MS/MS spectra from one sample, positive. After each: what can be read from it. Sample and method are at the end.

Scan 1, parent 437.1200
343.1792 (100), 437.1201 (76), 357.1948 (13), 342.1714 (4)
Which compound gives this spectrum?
Not annotated. Retention 8.8 min.

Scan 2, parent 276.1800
167.1060 (100, C10H15O2+), 227.1270 (55, C12H19O4+), 213.1113 (50, C11H17O4+), 195.1007 (40, C11H15O3+), 149.0957 (17, C10H13O+), 121.1009 (10, C9H13+), 122.0264 (8), 139.1110 (7, C9H15O+), 181.1214 (7, C11H17O2+), 177.0903 (7, C11H13O2+), 131.0850 (6, C10H11+), 107.0852 (5, C8H11+), 133.1007 (5, C10H13+), 95.0851 (5, C7H11+)
Best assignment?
C13H26NO5+; most likely C13H22O5 as [M+NH4]+. No structure assigned. (p = 1.00). Retention 8.2 min.
Structure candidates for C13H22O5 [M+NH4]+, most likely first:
  dimethyl 4-oxoundecanedioate, COC(=O)CCCCCCC(=O)CCC(=O)OC (0.43)
  dimethyl 6-oxoundecanedioate, COC(=O)CCCCC(=O)CCCCC(=O)OC (0.09)
  dimethyl 5-oxoundecanedioate, COC(=O)CCCCCC(=O)CCCC(=O)OC (0.06)
  dimethyl 2-(4-oxobutyl)heptanedioate, COC(=O)CCCCC(CCCC=O)C(=O)OC (0.06)
  not listed (0.36)

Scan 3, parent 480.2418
155.0697 (100, C8H11O3+), 87.0438 (42, C4H7O2+), 259.1163 (26, C12H19O6+), 173.0802 (25, C8H13O4+), 101.0593 (21, C5H9O2+), 119.0699 (21, C5H11O3+), 205.1066 (17, C9H17O5+), 291.1429 (17, C13H23O7+), 187.0956 (9, C9H15O4+), 241.1060 (9, C12H17O5+), 191.0907 (7, C8H15O5+), 445.2200 (3)
What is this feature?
C21H38NO11+; most likely C21H34O11 as [M+NH4]+. No structure assigned. Class: Carboxylic acids and derivatives. (p = 0.99). Retention 8.5 min.
Structure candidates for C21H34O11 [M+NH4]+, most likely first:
  COC(=O)CC(C)OC(=O)CC(C)OC(=O)CC(C)OC(=O)CC(C)OC(=O)CC(C)O (in silico) (0.18)
  not listed (0.82)

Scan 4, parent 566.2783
155.0695 (100, C8H11O3+), 87.0439 (28, C4H7O2+), 259.1155 (19, C12H19O6+), 173.0808 (12, C8H13O4+), 119.0698 (11, C5H11O3+), 205.1057 (9, C9H17O5+), 291.1426 (9, C13H23O7+), 101.0594 (7, C5H9O2+), 464.3073 (6), 219.0975 (6), 107.0849 (6, C8H11+), 308.2317 (5), 424.4869 (5), 302.2285 (5)
What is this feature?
C25H44NO13+; most likely C25H40O13 as [M+NH4]+. No structure assigned. Class: Carboxylic acids and derivatives. (p = 0.96). Retention 9.3 min.
Structure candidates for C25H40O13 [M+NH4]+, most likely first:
  COC(=O)CC(C)OC(=O)CC(C)OC(=O)CC(C)OC(=O)CC(C)OC(=O)CC(C)OC(=O)CC(C)O (in silico) (0.16)
  not listed (0.84)

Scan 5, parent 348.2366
179.1421 (100, C12H19O+), 161.1317 (78, C12H17+), 95.0851 (57, C7H11+), 211.1684 (51, C13H23O2+), 81.0697 (28, C6H9+), 151.1467 (21, C11H19+), 119.0847 (20, C9H11+), 109.1007 (18, C8H13+), 137.1319 (17, C10H17+), 105.0693 (16, C8H9+), 133.1004 (15, C10H13+), 121.1004 (12, C9H13+), 271.1888 (11, C15H27O4+), 129.0905 (10, C7H13O2+), 135.1159 (10, C10H15+), 91.0538 (9, C7H7+), 93.0693 (5, C7H9+), 83.0853 (4), 97.0647 (4), 111.0440 (4), 291.9868 (3), 107.0849 (3), 115.0749 (3), 281.2084 (3)
Which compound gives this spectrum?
C17H34NO6+; most likely C17H30O6 as [M+NH4]+. No structure assigned. Class: Fatty Acyls. (p = 1.00). Retention 10.2 min.

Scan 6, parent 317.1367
105.0331 (100, C7H5O+), 229.0480 (8, C13H9O4+), 215.0690 (7, C13H11O3+), 317.1351 (3, C18H21O5+ (precursor)), 285.1103 (3)
What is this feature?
Composition C18H21O5+; not identified further. (p = 0.96). Retention 9.5 min.

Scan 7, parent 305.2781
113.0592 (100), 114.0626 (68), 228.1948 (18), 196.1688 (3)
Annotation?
No annotation. Retention 8.5 min.

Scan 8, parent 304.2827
304.2824 (100, C17H38NO3+ (precursor)), 256.2622 (34, C16H34NO+), 241.1423 (25), 223.1319 (10), 255.1576 (8), 88.0754 (8, C4H10NO+), 205.1214 (7), 122.0807 (7, C4H12NO3+), 153.1268 (7, C10H17O+), 118.0857 (3, C5H12NO2+), 177.1269 (3), 286.2724 (2, C17H36NO2+), 187.1106 (2), 86.0596 (2, C4H8NO+), 97.0643 (2, C6H9O+), 109.1009 (1, C8H13+)
Best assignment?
Composition C17H38NO3+; not identified further. (p = 0.95). Retention 9.5 min.
Structure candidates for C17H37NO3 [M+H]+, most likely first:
  N,N-bis(2-hydroxyethyl)tridecan-1-amine oxide, CCCCCCCCCCCCC[N+]([O-])(CCO)CCO (0.39)
  not listed (0.61)

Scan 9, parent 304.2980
304.2981 (100, C21H38N+ (precursor)), 91.0538 (49, C7H7+), 212.2363 (28, C14H30N+)
Identity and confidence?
Composition C21H38N+; not identified further. Class: Benzene and substituted derivatives. (p = 1.00). Retention 10.2 min.

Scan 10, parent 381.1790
289.1319 (100, C19H17N2O+), 317.1267 (41, C20H17N2O2+), 349.1536 (12, C21H21N2O3+), 381.1771 (7, C22H25N2O4+ (precursor)), 261.1377 (6, C18H17N2+), 296.1623 (6, C19H22NO2+), 262.1449 (5), 264.1368 (4), 145.0420 (3)
Best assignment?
C22H25N2O4+; most likely C22H24N2O4 as [M+H]+. No structure assigned. (p = 0.95). Retention 10.0 min.
Structure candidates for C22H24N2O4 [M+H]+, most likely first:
  CC=C1CN2CCC34C=C(C(=O)OC)C1CC23N(C(=O)OC)c1ccccc14 (0.20)
  CC=C1CN2C(OC)CC34C(=Nc5ccccc53)C2CC1C4(C=O)C(=O)OC (0.11)
  COC(=O)C(=Nc1cc(C)cc(C)c1)C(=Nc1cc(C)cc(C)c1)C(=O)OC (0.07)
  CC=C1CN2C(OC)CC34C(=O)C2CC1C3(C(=O)OC)C=Nc1ccccc14 (0.05)
  not listed (0.57)

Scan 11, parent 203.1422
125.0956 (100, C8H13O+), 97.1008 (75, C7H13+), 203.1426 (41, C14H19O+ (precursor)), 107.0852 (29, C8H11+), 161.0956 (26, C11H13O+), 83.0853 (23, C6H11+), 135.0799 (21, C9H11O+), 147.0800 (15, C10H11O+), 153.0905 (14), 121.0644 (11, C8H9O+), 93.0695 (9, C7H9+), 79.0542 (9, C6H7+), 171.1010 (6), 81.0697 (5, C6H9+), 157.1218 (5)
Which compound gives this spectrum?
Composition C14H19O+; not identified further. (p = 0.99). Retention 9.2 min.

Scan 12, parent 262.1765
262.1775 (100, C14H25NNaO2+ (precursor)), 91.0540 (50, C7H7+), 105.0696 (42, C8H9+), 90.9765 (33), 123.1161 (33, C9H15+), 117.0693 (27, C9H9+), 129.0690 (24, C10H9+), 244.2045 (23), 81.0697 (14, C6H9+), 133.0639 (12, C9H9O+), 143.0850 (12, C11H11+), 194.0184 (8), 171.1621 (7), 95.0849 (7, C7H11+), 146.8691 (6)
What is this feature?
Composition C14H25NNaO2+; not identified further. This ion alone may not settle the call. (p = 0.97). Retention 8.5 min.

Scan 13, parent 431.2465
431.2463 (100, C31H31N2+ (precursor)), 91.0539 (21, C7H7+), 249.1376 (8, C17H17N2+), 144.0803 (5, C10H10N+), 181.1003 (3, C14H13+), 416.0759 (1), 222.1268 (1, C16H16N+), 399.2426 (1), 132.0804 (1, C9H10N+), 194.0952 (1, C14H12N+), 166.0774 (1), 314.1898 (1)
What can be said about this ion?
Composition C31H31N2+; not identified further. (p = 0.97). Retention 9.9 min.

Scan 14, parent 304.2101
241.1424 (100, C13H21O4+), 167.1426 (32, C11H19O+), 223.1320 (31, C13H19O3+), 255.1581 (31, C14H23O4+), 195.1371 (17, C12H19O2+), 205.1217 (14, C13H17O2+), 111.0436 (14, C6H7O2+), 187.1107 (7, C13H15O+), 177.1266 (5, C12H17O+), 81.0698 (5, C6H9+), 95.0852 (5, C7H11+), 80.0493 (4), 123.1161 (4, C9H15+), 113.0591 (3), 149.1324 (3)
Annotation?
Composition C15H30NO5+; not identified further. (p = 1.00). Retention 9.7 min.

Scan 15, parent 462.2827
426.2621 (100, C26H36NO4+), 444.2726 (40, C26H38NO5+), 462.2859 (29, C26H40NO6+ (precursor)), 245.1527 (27, C16H21O2+), 412.2469 (26, C25H34NO4+), 348.2312 (25, C24H30NO+), 138.0907 (21, C8H12NO+), 394.2357 (18, C25H32NO3+), 185.1320 (17, C14H17+), 366.2411 (15, C24H32NO2+), 166.0854 (14, C9H12NO2+), 376.2246 (13, C25H30NO2+), 96.0444 (11, C5H6NO+), 209.1321 (8, C16H17+), 408.2509 (7, C26H34NO3+), 194.1169 (6, C11H16NO2+), 213.1259 (4), 255.1363 (3), 173.0954 (3)
What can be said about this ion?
Composition C26H40NO6+; not identified further. (p = 1.00). Retention 8.6 min.

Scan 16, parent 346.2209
227.1268 (100, C12H19O4+), 171.0642 (56, C8H11O4+), 111.0436 (31, C6H7O2+), 129.0539 (30, C6H9O3+), 99.0799 (24, C6H11O+), 115.0383 (23, C5H7O3+), 311.1849 (21, C17H27O5+), 297.1676 (20, C16H25O5+), 195.1009 (18), 167.1058 (18, C10H15O2+), 107.0850 (17, C8H11+), 121.1006 (17, C9H13+), 153.0901 (16, C9H13O2+), 149.0952 (16, C10H13O+), 209.1162 (15), 213.1113 (14, C11H17O4+), 125.0955 (13, C8H13O+), 139.0382 (13, C7H7O3+), 95.0850 (13, C7H11+), 199.0955 (12, C10H15O4+), 139.1112 (12, C9H15O+), 109.0643 (11, C7H9O+), 135.0800 (10, C9H11O+), 81.0695 (9, C6H9+), 91.0541 (9, C7H7+), 109.1007 (9, C8H13+), 185.1158 (8, C10H17O3+), 157.0484 (8, C7H9O4+)
What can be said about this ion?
C17H32NO6+; most likely C17H28O6 as [M+NH4]+. No structure assigned. (p = 0.96). Retention 10.0 min.

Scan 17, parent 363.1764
167.0309 (100, C6H8NaO4+), 363.1749 (20, C18H28NaO6+ (precursor))
Which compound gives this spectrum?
Composition C18H28NaO6+; not identified further. (p = 0.94). Retention 9.9 min.

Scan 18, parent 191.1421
191.1421 (100, C13H19O+ (precursor)), 135.0797 (72, C9H11O+), 149.0954 (50, C10H13O+), 121.1005 (21, C9H13+), 163.1477 (20, C12H19+), 175.1111 (15, C12H15O+), 136.0874 (9, C9H12O+•), 135.1161 (8, C10H15+), 173.1320 (7, C13H17+), 107.0851 (5, C8H11+), 149.1318 (4, C11H17+), 148.1240 (3), 133.1008 (2)
Identity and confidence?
Composition C13H19O+; not identified further. (p = 0.99). Retention 9.5 min.

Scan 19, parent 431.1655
431.1643 (100, C21H28NaO8+ (precursor)), 303.0820 (33, C14H16NaO6+), 129.0903 (18, C7H13O2+), 317.0984 (8, C15H18NaO6+), 155.0670 (7, C6H12NaO3+), 189.0142 (5, C8H6NaO4+), 97.0642 (4, C6H9O+), 169.0825 (4, C7H14NaO3+), 87.0801 (3, C5H11O+), 344.9742 (2), 91.0570 (1), 413.1895 (1)
Identity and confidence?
C21H28NaO8+; most likely C21H28O8 as [M+Na]+. No structure assigned. Class: Carboxylic acids and derivatives. (p = 0.99). Retention 9.6 min.

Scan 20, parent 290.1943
227.1270 (100, C12H19O4+), 191.1059 (49, C12H15O2+), 241.1425 (46), 181.1216 (41, C11H17O2+), 163.1112 (34, C11H15O+), 209.1164 (22, C12H17O3+), 111.0437 (20, C6H7O2+), 153.1269 (16, C10H17O+), 109.1007 (8, C8H13+), 145.1006 (6, C11H13+), 173.0955 (6, C12H13O+), 135.1164 (5, C10H15+), 147.1161 (5, C11H15+), 230.0802 (4), 111.0799 (4, C7H11O+), 83.0491 (4, C5H7O+)
Which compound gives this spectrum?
Level 3: related to the [M+NH4]+ ion of 4-Oxododecanedioic acid, O=C(O)CCCCCCCC(=O)CCC(=O)O, with +C2H4 (+28.0313 Da). Likely C14H24O5, observed as [M+NH4]+. The formula is firmer than the structure. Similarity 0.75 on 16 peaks. Retention 9.1 min.

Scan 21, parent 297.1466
237.1263 (100, C17H17O+), 265.1210 (90, C18H17O2+), 159.0801 (59, C11H11O+), 297.1467 (43, C19H21O3+ (precursor)), 187.0750 (42, C12H11O2+), 279.1728 (36), 163.0751 (29, C10H11O2+), 95.0852 (21, C7H11+), 111.0801 (21, C7H11O+), 105.0331 (21, C7H5O+), 109.1008 (20, C8H13+), 119.0850 (19, C9H11+), 269.1531 (17, C18H21O2+), 279.2310 (17), 81.0698 (17, C6H9+), 137.0956 (16, C9H13O+), 237.0896 (15, C16H13O2+), 209.1316 (14, C16H17+), 206.1080 (9), 135.1159 (9, C10H15+), 91.0539 (9, C7H7+), 93.0696 (8, C7H9+), 223.1106 (8, C16H15O+), 121.1007 (8, C9H13+), 279.1366 (8, C19H19O2+), 107.0852 (7, C8H11+), 83.0854 (7, C6H11+), 253.1325 (7)
Best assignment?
Composition C19H21O3+; not identified further. (p = 0.96). Retention 9.9 min.

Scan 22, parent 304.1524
304.1526 (100, C17H22NO4+ (precursor)), 244.1322 (28, C15H18NO2+), 218.0805 (18, C12H12NO3+), 186.0544 (12, C11H8NO2+), 212.1065 (12, C14H14NO+), 272.1270 (11, C16H18NO3+), 85.0645 (9, C5H9O+), 273.1346 (7, C16H19NO3+•), 240.1007 (6, C15H14NO2+), 274.1434 (6, C16H20NO3+), 242.1163 (4, C15H16NO2+), 255.1581 (3), 230.1161 (2, C14H16NO2+), 209.0435 (2), 204.0646 (2, C11H10NO3+), 215.0917 (2), 258.1114 (2, C15H16NO3+), 210.0457 (2), 198.0903 (2, C13H12NO+), 257.1029 (2), 170.0944 (2), 286.1438 (2), 181.1285 (1)
What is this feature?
Composition C17H22NO4+; not identified further. (p = 0.98). Retention 8.4 min.

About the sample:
Source given for the study: environmental samples
MS platform: Q Exactive
Run details: setting: Amazon rain-forest soil; method: C18 reverse phase, positive mode, Q Exactive; material: soil dissolved organic matter; extract: solid phase extraction (PPL), methanol
Project: Soil DOM
